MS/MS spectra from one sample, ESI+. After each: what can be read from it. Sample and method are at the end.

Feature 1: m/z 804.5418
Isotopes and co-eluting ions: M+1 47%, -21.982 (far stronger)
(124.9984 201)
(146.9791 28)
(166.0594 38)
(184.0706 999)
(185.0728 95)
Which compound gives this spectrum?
Composition C46H79NO8P+; not identified further. Class: Glycerophospholipids. (p = 1.00). tR 16.0 min. Energy setting: 61.9.
Peaks:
- 124.9984: C2H6O4P+
- 184.0706: C9H12O4+•

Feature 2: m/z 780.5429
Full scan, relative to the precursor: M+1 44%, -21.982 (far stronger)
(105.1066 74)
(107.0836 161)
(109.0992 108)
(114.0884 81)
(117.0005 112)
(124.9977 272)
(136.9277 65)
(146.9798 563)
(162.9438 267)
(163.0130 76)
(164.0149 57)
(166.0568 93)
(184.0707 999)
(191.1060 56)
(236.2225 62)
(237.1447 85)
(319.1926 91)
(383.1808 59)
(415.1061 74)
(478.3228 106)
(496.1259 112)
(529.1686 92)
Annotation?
Composition C42H80NNaO8P+; not identified further. Class: Glycerophospholipids. This ion alone may not settle the call. (p = 0.98). tR 16.7 min. Energy setting: 60.
Peaks:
- 107.0836: C8H11+
- 146.9798: C2H5NaO4P+
- 191.1060: C12H15O2+
- 237.1447: C12H22NaO3+

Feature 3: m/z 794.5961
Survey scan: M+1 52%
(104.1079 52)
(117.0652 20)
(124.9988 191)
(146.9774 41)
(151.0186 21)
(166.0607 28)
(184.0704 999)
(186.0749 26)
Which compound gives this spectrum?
Composition C46H85NO7P+; not identified further. Class: Glycerophospholipids. (p = 0.99). tR 16.0 min. Energy setting: 61.1.
Peaks:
- 124.9988: C2H6O4P+
- 184.0704: C9H12O4+•

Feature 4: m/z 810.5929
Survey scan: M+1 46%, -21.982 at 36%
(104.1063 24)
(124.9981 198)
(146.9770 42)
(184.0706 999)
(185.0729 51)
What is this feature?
Composition C46H85NO8P+; not identified further. Class: Glycerophospholipids. (p = 1.00). tR 16.1 min. Energy setting: 62.
Peaks:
- 124.9981: C2H6O4P+
- 184.0706: C9H12O4+•

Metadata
Source: Homo sapiens
Mass spectrometer: Agilent 6550 QTOF
Method: RPLC positive mode
Material: follicular fluid
This injection: fertility status: Control; sample source: Follicular fluid
Study: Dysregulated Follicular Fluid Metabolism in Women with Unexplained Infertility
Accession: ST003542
